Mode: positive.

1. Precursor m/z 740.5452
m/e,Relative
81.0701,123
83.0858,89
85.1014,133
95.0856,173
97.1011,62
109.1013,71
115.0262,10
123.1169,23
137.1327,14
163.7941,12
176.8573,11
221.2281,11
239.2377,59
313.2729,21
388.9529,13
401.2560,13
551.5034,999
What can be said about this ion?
Fragments are those of a phosphatidylglycerol (or its isomer BMP). Mass fits PG 32:0, C38H75O10P, as [M+NH4]+. tR 309 s.
Assigned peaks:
  81.0701 = C6H9+
  83.0858 = C6H11+
  85.1014 = C6H13+
  95.0856 = C7H11+
  97.1011 = C7H13+
  109.1013 = C8H13+
  239.2377 = C16H31O+
  551.5034 = C35H67O4+

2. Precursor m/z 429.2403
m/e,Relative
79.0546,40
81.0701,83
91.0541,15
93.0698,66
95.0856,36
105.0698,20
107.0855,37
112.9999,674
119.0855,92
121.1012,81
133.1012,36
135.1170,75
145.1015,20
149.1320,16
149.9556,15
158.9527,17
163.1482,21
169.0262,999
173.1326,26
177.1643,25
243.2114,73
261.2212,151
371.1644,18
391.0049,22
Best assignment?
Ion formula C22H38O6P+; adduct and structure open. Another ion of the same compound would help confirm this. Estimated probability 0.96. tR 303 s.
Assigned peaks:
  81.0701 = C6H9+
  93.0698 = C7H9+
  112.9999 = CH6O4P+
  119.0855 = C9H11+
  121.1012 = C9H13+
  135.1170 = C10H15+
  169.0262 = C4H10O5P+
  243.2114 = C18H27+
  261.2212 = C18H29O+

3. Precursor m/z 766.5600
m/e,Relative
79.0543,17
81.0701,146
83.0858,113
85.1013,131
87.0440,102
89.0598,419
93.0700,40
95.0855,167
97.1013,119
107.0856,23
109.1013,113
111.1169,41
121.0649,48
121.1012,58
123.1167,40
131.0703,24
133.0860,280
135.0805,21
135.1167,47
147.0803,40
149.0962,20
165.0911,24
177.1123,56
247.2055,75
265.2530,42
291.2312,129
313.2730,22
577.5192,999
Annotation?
Fragments are those of a phosphatidylglycerol (or its isomer BMP). Mass fits PG 34:1, C40H77O10P, as [M+NH4]+. tR 318 s.
Assigned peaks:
  81.0701 = C6H9+
  83.0858 = C6H11+
  85.1013 = C6H13+
  87.0440 = C4H7O2+
  95.0855 = C7H11+
  97.1013 = C7H13+
  109.1013 = C8H13+
  111.1169 = C8H15+
  121.0649 = C8H9O+
  121.1012 = C9H13+
  123.1167 = C9H15+
  135.1167 = C10H15+
  247.2055 = C17H27O+
  265.2530 = C18H33O+
  291.2312 = C19H31O2+
  577.5192 = C37H69O4+

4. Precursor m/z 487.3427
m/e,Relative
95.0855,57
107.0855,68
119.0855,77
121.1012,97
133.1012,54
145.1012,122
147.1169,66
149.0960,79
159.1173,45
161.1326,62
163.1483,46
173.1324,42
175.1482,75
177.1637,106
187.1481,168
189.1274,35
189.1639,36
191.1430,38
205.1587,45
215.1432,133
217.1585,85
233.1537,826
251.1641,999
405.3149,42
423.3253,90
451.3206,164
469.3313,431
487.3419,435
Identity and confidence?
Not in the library, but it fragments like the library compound (CC(=CCCC(CO)C1CCC2(C)C3=C(CCC12C)C1(C)CCC(=O)C(C)(C)C1CC3)C(=O)O) offset by +15.9949 = +O. 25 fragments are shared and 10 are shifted. Likely C30H46O5, observed as [M+H]+. The scaffold is a hypothesis. tR 316 s.
Assigned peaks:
  95.0855 = C7H11+
  107.0855 = C8H11+
  119.0855 = C9H11+
  121.1012 = C9H13+
  133.1012 = C10H13+
  145.1012 = C11H13+
  147.1169 = C11H15+
  149.0960 = C10H13O+
  159.1173 = C12H15+
  161.1326 = C12H17+
  163.1483 = C12H19+
  173.1324 = C13H17+
  175.1482 = C13H19+
  187.1481 = C14H19+
  189.1274 = C13H17O+
  189.1639 = C14H21+
  191.1430 = C13H19O+
  205.1587 = C14H21O+
  215.1432 = C15H19O+
  217.1585 = C15H21O+
  233.1537 = C15H21O2+
  251.1641 = C15H23O3+
  423.3253 = C29H43O2+
  451.3206 = C30H43O3+
  469.3313 = C30H45O4+
  487.3419 = C30H47O5+ (precursor)

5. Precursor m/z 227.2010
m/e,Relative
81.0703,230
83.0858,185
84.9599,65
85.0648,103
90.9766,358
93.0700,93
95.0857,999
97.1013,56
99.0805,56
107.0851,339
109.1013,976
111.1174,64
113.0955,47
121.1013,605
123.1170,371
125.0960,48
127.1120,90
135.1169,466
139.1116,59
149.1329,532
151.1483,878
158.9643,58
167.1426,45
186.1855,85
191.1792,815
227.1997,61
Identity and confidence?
C14H27O2+; most likely C14H26O2 as [M+H]+. No structure assigned. Estimated probability 0.94. tR 291 s.
Assigned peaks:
  81.0703 = C6H9+
  83.0858 = C6H11+
  85.0648 = C5H9O+
  93.0700 = C7H9+
  95.0857 = C7H11+
  97.1013 = C7H13+
  99.0805 = C6H11O+
  107.0851 = C8H11+
  109.1013 = C8H13+
  111.1174 = C8H15+
  113.0955 = C7H13O+
  121.1013 = C9H13+
  123.1170 = C9H15+
  125.0960 = C8H13O+
  127.1120 = C8H15O+
  139.1116 = C9H15O+
  149.1329 = C11H17+
  151.1483 = C11H19+
  167.1426 = C11H19O+
  191.1792 = C14H23+
  227.1997 = C14H27O2+ (precursor)

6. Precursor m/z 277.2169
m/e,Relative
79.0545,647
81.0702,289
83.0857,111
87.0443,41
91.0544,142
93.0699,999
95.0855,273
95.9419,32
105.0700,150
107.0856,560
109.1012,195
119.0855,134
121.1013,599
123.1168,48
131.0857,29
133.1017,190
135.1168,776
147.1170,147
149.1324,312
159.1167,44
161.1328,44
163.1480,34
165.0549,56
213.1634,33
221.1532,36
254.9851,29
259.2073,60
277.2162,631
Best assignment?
Ion formula C18H29O2+; adduct and structure open. Estimated probability 1.00. tR 304 s.
Assigned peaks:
  79.0545 = C6H7+
  81.0702 = C6H9+
  83.0857 = C6H11+
  87.0443 = C4H7O2+
  91.0544 = C7H7+
  93.0699 = C7H9+
  95.0855 = C7H11+
  105.0700 = C8H9+
  107.0856 = C8H11+
  109.1012 = C8H13+
  119.0855 = C9H11+
  121.1013 = C9H13+
  123.1168 = C9H15+
  133.1017 = C10H13+
  135.1168 = C10H15+
  147.1170 = C11H15+
  149.1324 = C11H17+
  159.1167 = C12H15+
  161.1328 = C12H17+
  277.2162 = C18H29O2+ (precursor)

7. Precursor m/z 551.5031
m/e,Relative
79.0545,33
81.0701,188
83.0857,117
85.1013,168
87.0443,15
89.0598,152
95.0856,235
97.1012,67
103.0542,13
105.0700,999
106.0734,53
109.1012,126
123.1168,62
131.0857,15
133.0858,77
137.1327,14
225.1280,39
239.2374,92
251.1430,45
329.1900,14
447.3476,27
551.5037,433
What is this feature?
Ion formula C35H67O4+; adduct and structure open. Estimated probability 0.98. tR 324 s.
Assigned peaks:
  81.0701 = C6H9+
  83.0857 = C6H11+
  85.1013 = C6H13+
  95.0856 = C7H11+
  97.1012 = C7H13+
  105.0700 = C8H9+
  109.1012 = C8H13+
  123.1168 = C9H15+
  239.2374 = C16H31O+
  551.5037 = C35H67O4+ (precursor)

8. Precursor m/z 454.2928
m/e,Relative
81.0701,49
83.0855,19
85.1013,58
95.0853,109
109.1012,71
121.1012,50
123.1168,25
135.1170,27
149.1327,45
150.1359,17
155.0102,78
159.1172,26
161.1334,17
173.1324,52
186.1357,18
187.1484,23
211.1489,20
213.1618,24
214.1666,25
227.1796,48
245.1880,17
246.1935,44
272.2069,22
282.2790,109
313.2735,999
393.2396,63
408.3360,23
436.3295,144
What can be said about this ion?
Fragments are those of a lysophosphatidylethanolamine. Mass fits LPE 16:0, C21H44NO7P, as [M+H]+. tR 308 s.
Assigned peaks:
  81.0701 = C6H9+
  85.1013 = C6H13+
  95.0853 = C7H11+
  109.1012 = C8H13+
  121.1012 = C9H13+
  149.1327 = C11H17+
  155.0102 = C3H8O5P+
  173.1324 = C13H17+
  227.1796 = C17H23+
  282.2790 = C18H36NO+
  313.2735 = C19H37O3+
  393.2396 = C19H38O6P+

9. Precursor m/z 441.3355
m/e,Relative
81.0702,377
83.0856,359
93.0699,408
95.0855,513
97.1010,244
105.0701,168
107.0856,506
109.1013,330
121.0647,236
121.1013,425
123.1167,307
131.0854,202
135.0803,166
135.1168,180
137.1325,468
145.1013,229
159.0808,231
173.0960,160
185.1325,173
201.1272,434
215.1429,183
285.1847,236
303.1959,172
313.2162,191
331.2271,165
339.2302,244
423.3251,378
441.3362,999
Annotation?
Ion formula C29H45O3+; adduct and structure open. Estimated probability 1.00. tR 324 s.
Assigned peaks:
  81.0702 = C6H9+
  83.0856 = C6H11+
  93.0699 = C7H9+
  95.0855 = C7H11+
  97.1010 = C7H13+
  105.0701 = C8H9+
  107.0856 = C8H11+
  109.1013 = C8H13+
  121.0647 = C8H9O+
  121.1013 = C9H13+
  123.1167 = C9H15+
  131.0854 = C10H11+
  135.0803 = C9H11O+
  135.1168 = C10H15+
  137.1325 = C10H17+
  145.1013 = C11H13+
  159.0808 = C11H11O+
  173.0960 = C12H13O+
  185.1325 = C14H17+
  201.1272 = C14H17O+
  215.1429 = C15H19O+
  285.1847 = C19H25O2+
  303.1959 = C19H27O3+
  313.2162 = C21H29O2+
  331.2271 = C21H31O3+
  339.2302 = C23H31O2+
  423.3251 = C29H43O2+
  441.3362 = C29H45O3+ (precursor)

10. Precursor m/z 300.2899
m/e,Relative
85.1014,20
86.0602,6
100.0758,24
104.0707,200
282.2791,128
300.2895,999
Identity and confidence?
C18H38NO2+; most likely C18H37NO2 as [M+H]+. No structure assigned. Estimated probability 0.86. tR 301 s.
Assigned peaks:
  85.1014 = C6H13+
  100.0758 = C5H10NO+
  104.0707 = C4H10NO2+
  282.2791 = C18H36NO+
  300.2895 = C18H38NO2+ (precursor)

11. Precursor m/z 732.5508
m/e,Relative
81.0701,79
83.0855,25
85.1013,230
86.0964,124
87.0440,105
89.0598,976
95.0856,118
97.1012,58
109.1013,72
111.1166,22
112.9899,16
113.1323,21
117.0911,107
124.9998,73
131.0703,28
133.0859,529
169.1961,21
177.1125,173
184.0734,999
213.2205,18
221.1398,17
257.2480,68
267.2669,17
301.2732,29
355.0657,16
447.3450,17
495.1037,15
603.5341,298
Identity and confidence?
PC 32:1, C40H78NO8P, [M+H]+; phosphatidylcholine by its class-specific fragments. tR 324 s.
Assigned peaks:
  81.0701 = C6H9+
  85.1013 = C6H13+
  86.0964 = C5H12N+
  87.0440 = C4H7O2+
  95.0856 = C7H11+
  97.1012 = C7H13+
  109.1013 = C8H13+
  117.0911 = C6H13O2+
  124.9998 = C2H6O4P+
  184.0734 = C5H15NO4P+
  257.2480 = C16H33O2+
  603.5341 = C39H71O4+

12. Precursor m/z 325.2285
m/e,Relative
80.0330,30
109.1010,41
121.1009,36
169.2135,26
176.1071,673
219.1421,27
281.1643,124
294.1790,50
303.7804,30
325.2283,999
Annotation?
Ion formula C21H29N2O+; adduct and structure open. Estimated probability 1.00. tR 315 s.
Assigned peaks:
  109.1010 = C8H13+
  121.1009 = C9H13+
  176.1071 = C11H14NO+
  281.1643 = C18H21N2O+
  325.2283 = C21H29N2O+ (precursor)

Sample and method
Sample origin: Cucumis melo
Mass spectrometer: Q Exactive
Time: 5 days
Material: root, start section
Title: bacterized roots
